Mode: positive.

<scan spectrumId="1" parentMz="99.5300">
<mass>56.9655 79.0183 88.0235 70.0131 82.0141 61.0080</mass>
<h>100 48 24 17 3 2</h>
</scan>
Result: No annotation. Elutes at 1.1 min.

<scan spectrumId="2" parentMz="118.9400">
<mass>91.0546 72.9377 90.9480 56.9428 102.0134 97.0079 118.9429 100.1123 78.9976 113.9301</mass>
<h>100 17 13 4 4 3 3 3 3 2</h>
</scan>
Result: Unknown. Elutes at 0.8 min.

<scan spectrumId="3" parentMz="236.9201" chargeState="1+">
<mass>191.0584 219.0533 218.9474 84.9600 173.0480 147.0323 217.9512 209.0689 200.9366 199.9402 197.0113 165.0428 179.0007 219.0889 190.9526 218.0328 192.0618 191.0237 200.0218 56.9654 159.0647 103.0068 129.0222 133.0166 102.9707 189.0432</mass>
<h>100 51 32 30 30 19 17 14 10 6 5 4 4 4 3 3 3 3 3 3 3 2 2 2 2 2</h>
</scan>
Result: Unknown. Elutes at 1.1 min.

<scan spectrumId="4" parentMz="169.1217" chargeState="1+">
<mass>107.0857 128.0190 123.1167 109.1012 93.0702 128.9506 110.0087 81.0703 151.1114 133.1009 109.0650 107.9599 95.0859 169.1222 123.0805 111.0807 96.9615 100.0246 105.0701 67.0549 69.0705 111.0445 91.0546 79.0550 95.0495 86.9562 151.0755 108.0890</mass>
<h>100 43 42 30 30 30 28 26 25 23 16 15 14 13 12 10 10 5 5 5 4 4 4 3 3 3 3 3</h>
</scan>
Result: Main product ions: 123.1167 C9H15+, 109.1012 C8H13+, 107.0857 C8H11+, 93.0702 C7H9+. C10H17O2+; most likely C10H16O2 as [M+H]+. No structure assigned. Estimated probability 0.92. Elutes at 1.0 min.

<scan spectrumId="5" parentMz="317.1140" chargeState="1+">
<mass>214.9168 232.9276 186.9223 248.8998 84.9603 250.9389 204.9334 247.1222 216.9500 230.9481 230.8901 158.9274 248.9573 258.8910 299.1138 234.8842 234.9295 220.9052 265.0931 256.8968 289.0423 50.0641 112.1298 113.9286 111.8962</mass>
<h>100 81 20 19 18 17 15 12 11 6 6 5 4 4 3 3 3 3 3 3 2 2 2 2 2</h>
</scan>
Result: Unknown. Elutes at 1.2 min.

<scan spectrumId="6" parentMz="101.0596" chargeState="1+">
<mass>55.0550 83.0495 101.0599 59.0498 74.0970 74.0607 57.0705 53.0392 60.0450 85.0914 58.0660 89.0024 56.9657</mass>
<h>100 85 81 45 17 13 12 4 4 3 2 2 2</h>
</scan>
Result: Main product ions: 83.0495 C5H7O+, 59.0498 C3H7O+, 57.0705 C4H9+, 55.0550 C4H7+. Composition C5H9O2+; not identified further. Possibly formed in the source. Estimated probability 1.00. Elutes at 0.9 min.

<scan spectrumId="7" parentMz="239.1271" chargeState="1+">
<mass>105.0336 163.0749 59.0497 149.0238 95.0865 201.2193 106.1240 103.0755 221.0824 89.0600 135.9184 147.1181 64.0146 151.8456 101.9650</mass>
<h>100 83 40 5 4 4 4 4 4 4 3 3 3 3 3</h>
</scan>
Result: Peaks explained: 163.0749 C10H11O2+, 105.0336 C7H5O+, 95.0865 C7H11+, 59.0497 C3H7O+. C13H19O4+; most likely C13H18O4 as [M+H]+. No structure assigned. Estimated probability 0.98. Elutes at 1.0 min.
Ranked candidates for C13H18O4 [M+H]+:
- 2-[2-(2-methoxyethoxy)ethoxy]-1-phenylethanone, COCCOCCOCC(=O)c1ccccc1: 14%
- 1-(2-hydroxypropoxy)propan-2-yl benzoate, CC(O)COCC(C)OC(=O)c1ccccc1: 9%
- not listed: 77%

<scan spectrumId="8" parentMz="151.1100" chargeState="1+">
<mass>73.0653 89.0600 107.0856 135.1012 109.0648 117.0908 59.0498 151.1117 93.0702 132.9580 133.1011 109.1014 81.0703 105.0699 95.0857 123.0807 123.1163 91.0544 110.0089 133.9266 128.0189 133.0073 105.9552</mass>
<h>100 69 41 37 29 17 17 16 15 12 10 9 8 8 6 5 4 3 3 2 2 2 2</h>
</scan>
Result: Main product ions: 109.0648 C7H9O+, 107.0856 C8H11+, 73.0653 C4H9O+. Composition C10H15O+; not identified further. Estimated probability 0.92. Elutes at 0.9 min.

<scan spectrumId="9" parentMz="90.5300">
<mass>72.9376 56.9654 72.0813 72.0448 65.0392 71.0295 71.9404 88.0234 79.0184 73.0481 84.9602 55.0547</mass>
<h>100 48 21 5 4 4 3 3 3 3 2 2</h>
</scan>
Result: No confident match or formula. Elutes at 1.0 min.

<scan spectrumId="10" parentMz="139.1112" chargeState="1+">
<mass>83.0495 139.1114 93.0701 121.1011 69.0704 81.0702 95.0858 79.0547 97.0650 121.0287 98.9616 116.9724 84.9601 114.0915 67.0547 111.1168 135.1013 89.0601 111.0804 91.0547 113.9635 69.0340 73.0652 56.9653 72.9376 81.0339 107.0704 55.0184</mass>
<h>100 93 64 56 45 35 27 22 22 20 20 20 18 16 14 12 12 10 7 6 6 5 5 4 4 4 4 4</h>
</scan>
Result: Composition C9H15O+; not identified further. Estimated probability 1.00. Elutes at 0.8 min.
Ranked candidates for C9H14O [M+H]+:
- 2,4-Nonadienal, CCCCC=CC=CC=O: 9%
- Isophorone, CC1=CC(=O)CC(C)(C)C1: 9%
- CC(C)C1C=CC(=O)CC1: 4%
- not listed: 78%

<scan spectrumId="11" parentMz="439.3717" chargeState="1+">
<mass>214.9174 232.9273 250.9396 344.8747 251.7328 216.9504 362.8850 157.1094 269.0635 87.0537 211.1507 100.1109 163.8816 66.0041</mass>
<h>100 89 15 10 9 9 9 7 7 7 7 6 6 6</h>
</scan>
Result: No confident match or formula. Elutes at 1.2 min.

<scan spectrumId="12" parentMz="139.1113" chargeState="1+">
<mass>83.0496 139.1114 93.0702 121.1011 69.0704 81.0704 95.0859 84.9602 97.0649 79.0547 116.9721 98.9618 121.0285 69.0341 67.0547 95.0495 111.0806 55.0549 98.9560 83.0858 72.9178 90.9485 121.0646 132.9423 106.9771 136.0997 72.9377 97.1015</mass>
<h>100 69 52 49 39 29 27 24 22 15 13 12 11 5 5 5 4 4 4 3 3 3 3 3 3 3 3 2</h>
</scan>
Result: Composition C9H15O+; not identified further. Estimated probability 1.00. Elutes at 0.9 min.
Ranked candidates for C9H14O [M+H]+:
- 2,4-Nonadienal, CCCCC=CC=CC=O: 9%
- Isophorone, CC1=CC(=O)CC(C)(C)C1: 9%
- CC(C)C1C=CC(=O)CC1: 4%
- not listed: 78%

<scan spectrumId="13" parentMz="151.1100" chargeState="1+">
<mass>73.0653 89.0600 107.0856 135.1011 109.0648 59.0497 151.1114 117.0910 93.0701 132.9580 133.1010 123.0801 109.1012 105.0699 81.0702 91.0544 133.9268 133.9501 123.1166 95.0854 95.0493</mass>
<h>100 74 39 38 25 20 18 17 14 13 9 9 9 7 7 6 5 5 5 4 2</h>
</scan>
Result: Assigned ions: 109.0648 C7H9O+, 107.0856 C8H11+, 73.0653 C4H9O+. Composition C10H15O+; not identified further. Estimated probability 0.92. Elutes at 0.7 min.

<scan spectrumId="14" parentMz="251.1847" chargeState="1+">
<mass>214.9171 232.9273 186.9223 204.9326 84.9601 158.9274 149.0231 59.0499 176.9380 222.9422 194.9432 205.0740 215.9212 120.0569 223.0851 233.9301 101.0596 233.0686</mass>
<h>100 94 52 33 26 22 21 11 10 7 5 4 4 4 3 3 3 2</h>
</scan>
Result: Unknown. Elutes at 1.0 min.

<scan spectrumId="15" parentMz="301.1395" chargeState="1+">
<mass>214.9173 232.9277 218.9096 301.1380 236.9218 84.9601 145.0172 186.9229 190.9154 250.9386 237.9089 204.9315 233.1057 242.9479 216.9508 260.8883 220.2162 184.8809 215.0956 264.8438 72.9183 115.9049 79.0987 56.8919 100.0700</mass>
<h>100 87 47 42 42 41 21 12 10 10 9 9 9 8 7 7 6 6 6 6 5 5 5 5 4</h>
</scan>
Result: Unknown. Elutes at 1.2 min.

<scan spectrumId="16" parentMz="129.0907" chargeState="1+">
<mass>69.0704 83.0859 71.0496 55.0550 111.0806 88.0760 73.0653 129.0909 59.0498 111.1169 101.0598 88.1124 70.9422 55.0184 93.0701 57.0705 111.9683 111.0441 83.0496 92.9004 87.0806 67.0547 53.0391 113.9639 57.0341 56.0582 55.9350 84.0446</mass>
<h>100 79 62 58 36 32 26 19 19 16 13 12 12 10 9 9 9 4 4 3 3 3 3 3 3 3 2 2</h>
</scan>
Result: C7H13O2+; most likely C7H12O2 as [M+H]+. No structure assigned. Estimated probability 0.92. Elutes at 1.0 min.

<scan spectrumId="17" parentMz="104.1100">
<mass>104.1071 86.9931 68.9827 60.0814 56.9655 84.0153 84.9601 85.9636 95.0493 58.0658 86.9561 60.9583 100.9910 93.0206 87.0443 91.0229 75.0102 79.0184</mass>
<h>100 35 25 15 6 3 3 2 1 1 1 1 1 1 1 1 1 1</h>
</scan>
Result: Unassigned. Elutes at 1.2 min.

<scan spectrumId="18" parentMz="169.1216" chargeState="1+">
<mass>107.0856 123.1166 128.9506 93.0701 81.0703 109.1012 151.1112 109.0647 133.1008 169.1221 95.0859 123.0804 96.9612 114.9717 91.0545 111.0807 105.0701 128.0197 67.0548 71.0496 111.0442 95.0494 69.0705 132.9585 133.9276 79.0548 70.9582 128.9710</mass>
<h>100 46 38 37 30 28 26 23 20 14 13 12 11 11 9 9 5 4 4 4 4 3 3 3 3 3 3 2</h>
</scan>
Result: Fragment formulas: 151.1112 C10H15O+, 123.1166 C9H15+, 109.1012 C8H13+, 107.0856 C8H11+, 93.0701 C7H9+, 81.0703 C6H9+. C10H17O2+; most likely C10H16O2 as [M+H]+. No structure assigned. Estimated probability 0.96. Elutes at 0.6 min.

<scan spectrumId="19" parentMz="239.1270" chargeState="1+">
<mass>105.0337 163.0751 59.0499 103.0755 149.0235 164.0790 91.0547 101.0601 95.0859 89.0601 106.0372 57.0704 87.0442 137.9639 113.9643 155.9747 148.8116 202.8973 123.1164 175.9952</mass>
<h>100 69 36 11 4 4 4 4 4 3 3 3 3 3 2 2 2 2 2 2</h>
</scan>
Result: C13H19O4+; most likely C13H18O4 as [M+H]+. No structure assigned. Estimated probability 0.99. Elutes at 0.8 min.
Ranked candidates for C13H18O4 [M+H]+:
- 2-[2-(2-methoxyethoxy)ethoxy]-1-phenylethanone, COCCOCCOCC(=O)c1ccccc1: 14%
- 1-(2-hydroxypropoxy)propan-2-yl benzoate, CC(O)COCC(C)OC(=O)c1ccccc1: 9%
- not listed: 77%

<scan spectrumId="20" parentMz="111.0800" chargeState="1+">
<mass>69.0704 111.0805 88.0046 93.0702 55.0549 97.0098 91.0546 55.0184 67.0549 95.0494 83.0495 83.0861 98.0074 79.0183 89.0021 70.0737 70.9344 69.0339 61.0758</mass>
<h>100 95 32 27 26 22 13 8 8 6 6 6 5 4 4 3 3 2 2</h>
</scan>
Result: Fragments: 93.0702 C7H9+, 69.0704 C5H9+, 55.0549 C4H7+. Composition C7H11O+; not identified further. Estimated probability 0.99. Elutes at 0.7 min.

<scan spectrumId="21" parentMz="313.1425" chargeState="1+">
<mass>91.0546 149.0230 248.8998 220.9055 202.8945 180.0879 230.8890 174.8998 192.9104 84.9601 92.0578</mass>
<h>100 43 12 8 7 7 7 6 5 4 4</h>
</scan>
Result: Fragment formulas: 149.0230 C8H5O3+, 91.0546 C7H7+. [M+H]+ of C19H20O4: Benzyl butyl phthalate, CCCCOC(=O)c1ccccc1C(=O)OCc1ccccc1, or an isomer much like it. Class: Benzene and substituted derivatives. Estimated probability 0.98. Elutes at 1.3 min.
Ranked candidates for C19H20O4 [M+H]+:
- Benzyl butyl phthalate, CCCCOC(=O)c1ccccc1C(=O)OCc1ccccc1: 47%
- not listed: 53%

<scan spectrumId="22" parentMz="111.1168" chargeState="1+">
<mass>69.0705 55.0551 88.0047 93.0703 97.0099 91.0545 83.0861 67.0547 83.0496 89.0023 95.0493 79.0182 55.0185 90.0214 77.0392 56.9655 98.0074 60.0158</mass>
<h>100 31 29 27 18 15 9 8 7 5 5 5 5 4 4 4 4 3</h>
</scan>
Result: Composition C8H15+; not identified further. Estimated probability 1.00. Elutes at 0.9 min.

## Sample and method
The study covers: Bacteria, Fungi
Mass spectrometer: Q Exactive Plus
Preparation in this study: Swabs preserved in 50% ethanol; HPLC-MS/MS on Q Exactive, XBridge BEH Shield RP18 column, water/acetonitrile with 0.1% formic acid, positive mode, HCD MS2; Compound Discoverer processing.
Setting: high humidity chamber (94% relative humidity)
Material: building material coupon swab
Project: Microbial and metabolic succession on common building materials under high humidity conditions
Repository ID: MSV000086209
